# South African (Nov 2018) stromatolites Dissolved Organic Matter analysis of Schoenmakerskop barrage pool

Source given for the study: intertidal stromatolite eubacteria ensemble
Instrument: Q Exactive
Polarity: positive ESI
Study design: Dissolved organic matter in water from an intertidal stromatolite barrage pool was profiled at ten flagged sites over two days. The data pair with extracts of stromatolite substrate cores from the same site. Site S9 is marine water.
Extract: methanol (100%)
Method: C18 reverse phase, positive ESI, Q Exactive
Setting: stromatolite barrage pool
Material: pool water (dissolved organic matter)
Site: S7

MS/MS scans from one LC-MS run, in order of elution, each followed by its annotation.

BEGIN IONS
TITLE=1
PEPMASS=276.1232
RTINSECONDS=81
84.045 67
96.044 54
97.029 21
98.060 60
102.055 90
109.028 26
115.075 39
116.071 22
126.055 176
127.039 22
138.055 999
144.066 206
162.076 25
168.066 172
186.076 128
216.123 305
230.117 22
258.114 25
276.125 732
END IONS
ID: No confident match or formula.

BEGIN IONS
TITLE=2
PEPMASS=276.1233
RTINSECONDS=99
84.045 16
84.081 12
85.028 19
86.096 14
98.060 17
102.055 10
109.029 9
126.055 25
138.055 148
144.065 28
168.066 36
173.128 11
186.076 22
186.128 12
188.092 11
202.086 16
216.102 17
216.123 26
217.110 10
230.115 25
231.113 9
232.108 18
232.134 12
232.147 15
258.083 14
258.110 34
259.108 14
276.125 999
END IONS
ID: Unknown.

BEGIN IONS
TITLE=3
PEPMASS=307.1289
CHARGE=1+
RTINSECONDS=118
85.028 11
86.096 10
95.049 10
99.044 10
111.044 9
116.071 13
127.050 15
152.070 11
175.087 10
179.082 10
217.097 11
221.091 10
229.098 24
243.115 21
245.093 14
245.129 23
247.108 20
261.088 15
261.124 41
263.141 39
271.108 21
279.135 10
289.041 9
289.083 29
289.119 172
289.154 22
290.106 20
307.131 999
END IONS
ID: Unknown.

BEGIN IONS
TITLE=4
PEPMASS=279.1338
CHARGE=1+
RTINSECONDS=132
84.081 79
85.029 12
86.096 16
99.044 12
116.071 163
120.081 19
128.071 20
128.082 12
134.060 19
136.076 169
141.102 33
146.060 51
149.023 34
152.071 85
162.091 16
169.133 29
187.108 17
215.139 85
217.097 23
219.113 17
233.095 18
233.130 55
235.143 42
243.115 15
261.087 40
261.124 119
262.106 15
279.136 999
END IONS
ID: No annotation.

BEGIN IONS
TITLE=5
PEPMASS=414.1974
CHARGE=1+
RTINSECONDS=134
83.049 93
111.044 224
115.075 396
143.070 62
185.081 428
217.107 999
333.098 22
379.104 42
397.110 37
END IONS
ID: C16H32NO11+; most likely C16H28O11 as [M+NH4]+. No structure assigned. Confidence 0.95.
Fragment ions: 83.049 = C5H7O+; 111.044 = C6H7O2+; 115.075 = C6H11O2+; 143.070 = C7H11O3+; 185.081 = C9H13O4+; 217.107 = C10H17O5+ (C6H15NO6 lost)

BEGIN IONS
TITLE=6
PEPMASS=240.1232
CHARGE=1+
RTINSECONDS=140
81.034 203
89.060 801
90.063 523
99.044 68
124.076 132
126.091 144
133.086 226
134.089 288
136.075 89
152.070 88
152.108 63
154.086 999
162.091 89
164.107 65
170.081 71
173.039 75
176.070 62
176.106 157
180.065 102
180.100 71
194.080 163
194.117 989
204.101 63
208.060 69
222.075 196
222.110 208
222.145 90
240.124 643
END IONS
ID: C12H18NO4+; most likely C12H17NO4 as [M+H]+. No structure assigned. Confidence 0.85.
Fragment ions: 81.034 = C5H5O+ (C7H13NO3 lost); 89.060 = C4H9O2+ (C8H9NO2 lost); 99.044 = C5H7O2+ (C7H11NO2 lost); 124.076 = C7H10NO+ (C5H8O3 lost); 126.091 = C7H12NO+ (C5H6O3 lost); 136.075 = C8H10NO+ (C4H8O3 lost); 152.070 = C8H10NO2+ (C4H8O2 lost); 154.086 = C8H12NO2+ (C4H6O2 lost); 162.091 = C10H12NO+ (C2H6O3 lost); 164.107 = C10H14NO+ (C2H4O3 lost); 170.081 = C8H12NO3+ (C4H6O lost); 176.070 = C10H10NO2+ (C2H8O2 lost); 176.106 = C11H14NO+ (CH2O2 + H2O lost); 180.065 = C9H10NO3+ (C3H8O lost); 194.117 = C11H16NO2+ (CH2O2 lost); 204.101 = C12H14NO2+ (2 H2O lost); 240.124 = precursor

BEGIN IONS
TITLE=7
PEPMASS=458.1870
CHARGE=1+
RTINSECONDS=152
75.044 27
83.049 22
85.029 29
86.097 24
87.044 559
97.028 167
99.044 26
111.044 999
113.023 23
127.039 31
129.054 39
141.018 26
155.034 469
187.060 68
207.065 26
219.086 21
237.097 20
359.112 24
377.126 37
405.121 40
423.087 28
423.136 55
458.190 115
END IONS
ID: C17H32NO13+; most likely C17H28O13 as [M+NH4]+. No structure assigned. Confidence 0.99.
Fragment ions: 87.044 = C4H7O2+; 97.028 = C5H5O2+; 111.044 = C6H7O2+; 155.034 = C7H7O4+; 187.060 = C8H11O5+; 458.190 = precursor

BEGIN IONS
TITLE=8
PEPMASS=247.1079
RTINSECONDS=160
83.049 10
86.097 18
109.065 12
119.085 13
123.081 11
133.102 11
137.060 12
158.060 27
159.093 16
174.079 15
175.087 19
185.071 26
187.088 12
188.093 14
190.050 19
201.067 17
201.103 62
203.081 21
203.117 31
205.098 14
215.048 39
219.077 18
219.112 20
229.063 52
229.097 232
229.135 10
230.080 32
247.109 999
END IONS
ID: Unassigned.

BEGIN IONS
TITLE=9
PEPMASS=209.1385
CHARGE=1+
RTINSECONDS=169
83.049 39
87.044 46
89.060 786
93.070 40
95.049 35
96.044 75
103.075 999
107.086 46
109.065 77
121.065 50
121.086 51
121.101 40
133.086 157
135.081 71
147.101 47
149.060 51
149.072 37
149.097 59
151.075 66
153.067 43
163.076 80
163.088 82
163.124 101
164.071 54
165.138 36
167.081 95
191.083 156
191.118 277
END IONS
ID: C9H21O5+; most likely C9H20O5 as [M+H]+. No structure assigned. Confidence 0.97.
Fragment ions: 87.044 = C4H7O2+ (C5H14O3 lost); 89.060 = C4H9O2+ (C5H12O3 lost); 103.075 = C5H11O2+ (C4H10O3 lost); 107.086 = C8H11+ (CH10O5 lost); 109.065 = C7H9O+ (C2H12O4 lost); 121.065 = C8H9O+ (CH12O4 lost); 147.101 = C7H15O3+ (C2H6O2 lost)
Possible structures for C9H20O5 [M+H]+ (probability): COCCOCCOCCOCCO 0.44; none of these 0.56

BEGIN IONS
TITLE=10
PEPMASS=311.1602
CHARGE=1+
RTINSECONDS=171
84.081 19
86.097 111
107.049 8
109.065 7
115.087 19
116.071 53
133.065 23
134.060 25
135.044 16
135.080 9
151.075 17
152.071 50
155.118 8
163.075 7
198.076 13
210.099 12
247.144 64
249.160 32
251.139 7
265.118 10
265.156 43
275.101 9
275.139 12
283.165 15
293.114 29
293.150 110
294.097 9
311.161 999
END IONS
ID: Best ion formula, uncertain: C15H23N2O5+. Confidence 0.76.
Fragment ions: 84.081 = C5H10N+; 86.097 = C5H12N+; 107.049 = C7H7O+; 109.065 = C7H9O+; 115.087 = C5H11N2O+ (C10H12O4 lost); 116.071 = C5H10NO2+ (C10H13NO3 lost); 133.065 = C9H9O+ (C6H14N2O4 lost); 134.060 = C8H8NO+ (C7H15NO4 lost); 135.044 = C8H7O2+ (C7H16N2O3 lost); 151.075 = C9H11O2+ (C6H12N2O3 lost); 152.071 = C8H10NO2+ (C7H13NO3 lost); 155.118 = C8H15N2O+ (C7H8O4 lost); 163.075 = C10H11O2+ (C5H12N2O3 lost); 198.076 = C9H12NO4+ (C6H11NO lost); 210.099 = C10H14N2O3+•; 247.144 = C14H19N2O2+ (CH2O2 + H2O lost); 249.160 = C14H21N2O2+ (CH2O3 lost); 251.139 = C13H19N2O3+ (C2H4O2 lost); 265.118 = C13H17N2O4+ (C2H6O lost); 275.139 = C15H19N2O3+ (2 H2O lost); 283.165 = C14H23N2O4+ (CO lost); 293.150 = C15H21N2O4+ (H2O lost); 311.161 = precursor

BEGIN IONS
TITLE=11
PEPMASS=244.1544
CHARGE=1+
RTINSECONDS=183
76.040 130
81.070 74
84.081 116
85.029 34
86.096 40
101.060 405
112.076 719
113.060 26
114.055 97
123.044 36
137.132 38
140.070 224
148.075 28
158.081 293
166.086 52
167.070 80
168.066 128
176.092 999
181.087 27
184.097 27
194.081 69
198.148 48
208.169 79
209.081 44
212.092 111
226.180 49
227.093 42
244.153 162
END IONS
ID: The ion is C12H22NO4+. Confidence 1.00.
Fragment ions: 76.040 = C2H6NO2+ (C10H16O2 lost); 81.070 = C6H9+ (C6H13NO4 lost); 84.081 = C5H10N+ (C7H12O4 lost); 86.096 = C5H12N+ (C7H10O4 lost); 101.060 = C5H9O2+ (C7H13NO2 lost); 112.076 = C6H10NO+ (C6H12O3 lost); 114.055 = C5H8NO2+ (C7H14O2 lost); 140.070 = C7H10NO2+ (C5H12O2 lost); 158.081 = C7H12NO3+ (C5H10O lost); 166.086 = C9H12NO2+ (C3H10O2 lost); 167.070 = C9H11O3+ (C3H11NO lost); 176.092 = C7H14NO4+ (C5H8 lost); 198.148 = C11H20NO2+ (CH2O2 lost); 244.153 = precursor

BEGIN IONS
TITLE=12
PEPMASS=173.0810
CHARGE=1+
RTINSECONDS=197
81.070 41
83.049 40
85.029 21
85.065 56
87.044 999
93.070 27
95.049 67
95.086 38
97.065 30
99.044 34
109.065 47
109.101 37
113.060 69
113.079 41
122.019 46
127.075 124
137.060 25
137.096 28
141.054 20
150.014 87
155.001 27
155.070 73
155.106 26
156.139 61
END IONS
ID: The ion is C8H13O4+. Confidence 0.99.
Fragment ions: 81.070 = C6H9+ (C2H4O4 lost); 85.065 = C5H9O+ (C3H4O3 lost); 87.044 = C4H7O2+ (C4H6O2 lost); 95.049 = C6H7O+ (C2H6O3 lost); 109.065 = C7H9O+ (CH2O2 + H2O lost); 113.060 = C6H9O2+ (C2H4O2 lost); 127.075 = C7H11O2+ (CH2O2 lost); 155.070 = C8H11O3+ (H2O lost)

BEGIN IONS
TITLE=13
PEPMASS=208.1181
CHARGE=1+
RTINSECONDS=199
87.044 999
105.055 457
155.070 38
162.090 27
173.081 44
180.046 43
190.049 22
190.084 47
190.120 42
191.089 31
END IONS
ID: C8H18NO5+; most likely C8H14O5 as [M+NH4]+. No structure assigned. Confidence 0.95.
Fragment ions: 87.044 = C4H7O2+ (C4H11NO3 lost); 105.055 = C4H9O3+ (C4H9NO2 lost); 173.081 = C8H13O4+ (H2O + NH3 lost)
Possible structures for C8H14O5 [M+NH4]+ (probability): CC(O)CC(=O)OC(C)CC(=O)O 0.18; 4-hydroxybutanoyl 3-hydroxybutanoate, CC(O)CC(=O)OC(=O)CCCO 0.03; none of these 0.79

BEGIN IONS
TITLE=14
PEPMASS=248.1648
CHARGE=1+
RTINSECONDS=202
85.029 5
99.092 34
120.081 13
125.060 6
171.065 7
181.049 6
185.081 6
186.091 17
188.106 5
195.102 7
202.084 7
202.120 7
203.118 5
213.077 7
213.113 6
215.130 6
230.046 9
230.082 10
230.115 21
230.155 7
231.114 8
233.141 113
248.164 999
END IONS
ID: The ion is C15H22NO2+. Confidence 0.99.
Fragment ions: 85.029 = C4H5O2+ (C11H17N lost); 120.081 = C8H10N+ (C7H12O2 lost); 125.060 = C7H9O2+ (C8H13N lost); 186.091 = C12H12NO+ (C3H10O lost); 233.141 = C14H19NO2+•; 248.164 = precursor

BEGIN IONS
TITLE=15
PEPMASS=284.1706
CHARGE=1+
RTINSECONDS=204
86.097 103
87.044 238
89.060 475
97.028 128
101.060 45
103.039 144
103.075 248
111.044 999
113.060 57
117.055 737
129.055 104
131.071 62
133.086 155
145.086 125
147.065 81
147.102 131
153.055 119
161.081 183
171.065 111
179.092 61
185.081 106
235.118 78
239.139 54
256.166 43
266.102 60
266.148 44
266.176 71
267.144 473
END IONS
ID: The ion is C11H26NO7+. Confidence 0.99.
Fragment ions: 87.044 = C4H7O2+ (C7H19NO5 lost); 89.060 = C4H9O2+ (C7H17NO5 lost); 97.028 = C5H5O2+ (C6H21NO5 lost); 101.060 = C5H9O2+ (C6H17NO5 lost); 103.039 = C4H7O3+ (C7H19NO4 lost); 103.075 = C5H11O2+ (C6H15NO5 lost); 111.044 = C6H7O2+ (C5H19NO5 lost); 113.060 = C6H9O2+ (C5H17NO5 lost); 117.055 = C5H9O3+ (C6H17NO4 lost); 129.055 = C6H9O3+ (C5H17NO4 lost); 131.071 = C6H11O3+ (C5H15NO4 lost); 147.065 = C6H11O4+ (C5H15NO3 lost); 147.102 = C7H15O3+ (C4H11NO4 lost); 153.055 = C8H9O3+ (C3H17NO4 lost); 171.065 = C8H11O4+ (C3H15NO3 lost); 179.092 = C7H15O5+ (C4H11NO2 lost); 185.081 = C9H13O4+ (C2H13NO3 lost); 235.118 = C10H19O6+ (CH7NO lost); 267.144 = C11H23O7+ (NH3 lost)

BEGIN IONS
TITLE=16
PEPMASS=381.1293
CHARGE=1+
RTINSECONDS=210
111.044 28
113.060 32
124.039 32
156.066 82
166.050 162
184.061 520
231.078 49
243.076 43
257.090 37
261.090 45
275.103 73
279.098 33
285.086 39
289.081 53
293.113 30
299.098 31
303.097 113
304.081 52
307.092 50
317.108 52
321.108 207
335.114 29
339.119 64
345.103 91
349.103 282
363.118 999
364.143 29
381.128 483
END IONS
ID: C17H21N2O8+; most likely C17H20N2O8 as [M+H]+. No structure assigned. Confidence 0.79.
Fragment ions: 156.066 = C7H10NO3+; 166.050 = C8H8NO3+; 184.061 = C8H10NO4+ (C9H11NO4 lost); 243.076 = C13H11N2O3+ (C4H10O5 lost); 275.103 = C14H15N2O4+ (C3H6O4 lost); 303.097 = C15H15N2O5+ (C2H6O3 lost); 304.081 = C15H14NO6+ (C2H7NO2 lost); 307.092 = C14H15N2O6+ (C3H6O2 lost); 321.108 = C15H17N2O6+ (C2H4O2 lost); 339.119 = C15H19N2O7+ (C2H2O lost); 349.103 = C16H17N2O7+ (CH4O lost); 363.118 = C17H19N2O7+ (H2O lost); 381.128 = precursor

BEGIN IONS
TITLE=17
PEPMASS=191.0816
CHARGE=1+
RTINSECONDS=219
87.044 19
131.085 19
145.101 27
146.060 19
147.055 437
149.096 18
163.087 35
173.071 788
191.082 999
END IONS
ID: C10H11N2O2+; most likely C10H10N2O2 as [M+H]+. No structure assigned. Confidence 0.93.
Fragment ions: 147.055 = C8H7N2O+ (C2H4O lost); 163.087 = C9H11N2O+ (CO lost); 173.071 = C10H9N2O+ (H2O lost); 191.082 = precursor
Possible structures for C10H10N2O2 [M+H]+ (probability): 2-[(1S)-1-hydroxyethyl]-1H-quinazolin-4-one, CC(O)c1nc(O)c2ccccc2n1 0.13; O=c1[nH]c2cccc3c2n1CCC3O 0.06; 2-hydroxy-2,3-dihydro-1H-pyrazolo[1,2-a]indazol-5-one, O=c1c2ccccc2n2n1CC(O)C2 0.04; none of these 0.77

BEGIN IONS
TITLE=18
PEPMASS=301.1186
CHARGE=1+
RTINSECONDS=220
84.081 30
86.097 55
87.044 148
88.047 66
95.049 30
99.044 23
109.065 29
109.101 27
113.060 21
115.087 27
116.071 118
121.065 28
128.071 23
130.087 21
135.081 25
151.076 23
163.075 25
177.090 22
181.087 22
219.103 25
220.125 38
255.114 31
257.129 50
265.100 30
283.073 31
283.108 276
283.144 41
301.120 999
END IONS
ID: No annotation.

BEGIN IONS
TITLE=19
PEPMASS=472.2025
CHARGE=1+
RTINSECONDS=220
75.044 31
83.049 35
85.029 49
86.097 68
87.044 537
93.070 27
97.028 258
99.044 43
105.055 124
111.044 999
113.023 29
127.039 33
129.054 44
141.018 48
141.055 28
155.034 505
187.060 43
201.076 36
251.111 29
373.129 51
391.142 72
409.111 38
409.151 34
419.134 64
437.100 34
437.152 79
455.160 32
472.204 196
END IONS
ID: C18H34NO13+; most likely C18H30O13 as [M+NH4]+. No structure assigned. Confidence 0.98.
Fragment ions: 85.029 = C4H5O2+; 87.044 = C4H7O2+; 97.028 = C5H5O2+; 99.044 = C5H7O2+; 105.055 = C4H9O3+; 111.044 = C6H7O2+; 129.054 = C6H9O3+; 141.018 = C6H5O4+; 155.034 = C7H7O4+; 187.060 = C8H11O5+; 472.204 = precursor

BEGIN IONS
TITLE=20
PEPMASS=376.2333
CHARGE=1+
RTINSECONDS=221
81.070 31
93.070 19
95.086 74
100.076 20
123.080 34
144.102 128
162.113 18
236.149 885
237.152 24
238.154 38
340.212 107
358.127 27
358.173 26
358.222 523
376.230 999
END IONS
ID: Unknown.

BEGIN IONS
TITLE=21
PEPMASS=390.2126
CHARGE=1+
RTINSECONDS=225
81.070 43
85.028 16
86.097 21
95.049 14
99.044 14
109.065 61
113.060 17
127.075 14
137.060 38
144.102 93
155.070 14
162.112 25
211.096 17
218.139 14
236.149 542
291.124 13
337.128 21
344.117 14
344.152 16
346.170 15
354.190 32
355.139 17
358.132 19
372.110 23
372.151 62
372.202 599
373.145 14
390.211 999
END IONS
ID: Best ion formula, uncertain: C18H32NO8+. Confidence 0.82.
Fragment ions: 81.070 = C6H9+; 109.065 = C7H9O+; 137.060 = C8H9O2+; 144.102 = C7H14NO2+; 162.112 = C7H16NO3+; 236.149 = C10H22NO5+ (C8H10O3 lost); 354.190 = C18H28NO6+ (2 H2O lost); 372.202 = C18H30NO7+ (H2O lost); 390.211 = precursor

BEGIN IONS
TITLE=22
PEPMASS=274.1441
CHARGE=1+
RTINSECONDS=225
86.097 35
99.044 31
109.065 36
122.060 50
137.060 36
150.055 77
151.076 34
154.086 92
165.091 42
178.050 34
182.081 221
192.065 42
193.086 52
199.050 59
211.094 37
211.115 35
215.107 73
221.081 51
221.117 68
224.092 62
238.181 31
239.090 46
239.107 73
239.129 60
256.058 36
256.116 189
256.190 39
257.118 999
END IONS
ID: No confident match or formula.
